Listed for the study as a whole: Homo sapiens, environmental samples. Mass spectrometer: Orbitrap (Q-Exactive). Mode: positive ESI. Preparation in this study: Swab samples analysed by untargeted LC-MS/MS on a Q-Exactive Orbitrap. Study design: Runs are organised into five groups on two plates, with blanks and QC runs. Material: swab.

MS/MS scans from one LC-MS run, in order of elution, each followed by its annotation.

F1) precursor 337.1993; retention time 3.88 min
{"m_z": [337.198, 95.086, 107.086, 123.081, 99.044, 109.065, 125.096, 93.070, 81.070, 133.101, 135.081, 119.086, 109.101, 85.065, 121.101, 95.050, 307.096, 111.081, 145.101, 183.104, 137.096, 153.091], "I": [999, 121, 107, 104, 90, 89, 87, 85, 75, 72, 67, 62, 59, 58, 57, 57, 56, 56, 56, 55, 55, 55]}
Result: No confident match or formula.

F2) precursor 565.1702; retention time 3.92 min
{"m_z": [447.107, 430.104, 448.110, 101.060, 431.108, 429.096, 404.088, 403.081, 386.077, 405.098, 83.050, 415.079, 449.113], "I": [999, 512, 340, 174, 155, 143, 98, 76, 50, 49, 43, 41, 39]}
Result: Unassigned.

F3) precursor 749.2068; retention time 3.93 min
{"m_z": [469.089, 749.206, 470.092, 631.142, 81.034, 185.042, 731.193, 79.055, 83.050, 95.050, 285.095, 131.086, 137.060, 81.071, 184.075, 91.055, 105.070, 167.070, 632.158, 93.071, 95.087, 97.066], "I": [999, 902, 343, 342, 260, 233, 226, 202, 176, 150, 149, 127, 110, 109, 109, 107, 105, 104, 100, 98, 95, 93], "assignment": ["", "precursor", "", "", "", "", "C44H24FN8O3+ (loss of H2O)", "", "C5H7O+", "", "C20H12FN+•", "", "C8H9O2+", "", "", "", "C8H9+", "", "", "", "", ""]}
Result: Ion C44H26FN8O4+; neutral C44H25FN8O4, RDBE 36; structure open.

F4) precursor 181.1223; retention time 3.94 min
{"m_z": [181.122, 135.117, 163.112, 95.050, 123.044, 107.086, 95.086, 93.070, 123.081, 121.101, 125.060, 113.964, 165.091, 81.070, 99.044, 121.065, 137.096, 139.075, 97.065, 135.081, 119.086, 145.101], "I": [999, 205, 180, 152, 139, 138, 131, 129, 125, 122, 100, 99, 89, 79, 75, 71, 68, 58, 58, 57, 55, 52], "assignment": ["precursor", "C10H15+ (loss of CH2O2)", "C11H15O+ (loss of H2O)", "C6H7O+ (loss of C5H10O)", "C7H7O2+ (loss of C4H10)", "C8H11+ (loss of C3H6O2)", "C7H11+ (loss of C4H6O2)", "C7H9+ (loss of C4H8O2)", "", "", "C7H9O2+ (loss of C4H8)", "", "C10H13O2+ (loss of CH4)", "C6H9+", "C5H7O2+ (loss of C6H10)", "C8H9O+ (loss of C3H8O)", "C9H13O+ (loss of C2H4O)", "C8H11O2+ (loss of C3H6)", "C6H9O+ (loss of C5H8O)", "", "C9H11+ (loss of C2H6O2)", "C11H13+ (loss of 2 H2O)"]}
Result: Ion formula C11H17O2+; adduct and structure open. (p = 1.00)

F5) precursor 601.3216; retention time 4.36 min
{"m_z": [227.127, 125.096, 189.112, 123.081, 97.102, 139.075, 213.112, 413.217, 397.226, 153.091, 107.086, 83.086, 81.070, 95.086, 583.311, 167.070, 93.070, 401.217, 245.138, 111.081, 171.102, 141.091], "I": [999, 585, 502, 389, 315, 297, 238, 234, 231, 218, 210, 207, 189, 185, 183, 174, 160, 158, 154, 150, 126, 120], "assignment": ["C12H19O4+", "", "C9H17O4+", "", "C7H13+", "C8H11O2+", "C11H17O4+", "C21H33O8+", "", "C9H13O2+", "C8H11+", "C6H11+", "C6H9+", "C7H11+", "C30H47O11+ (loss of H2O)", "C9H11O3+", "C7H9+", "C20H33O8+", "", "C7H11O+", "C9H15O3+", "C8H13O2+"]}
Result: Ion C30H49O12+, likely [M+H]+ of C30H48O12; structure open. (p = 0.89)
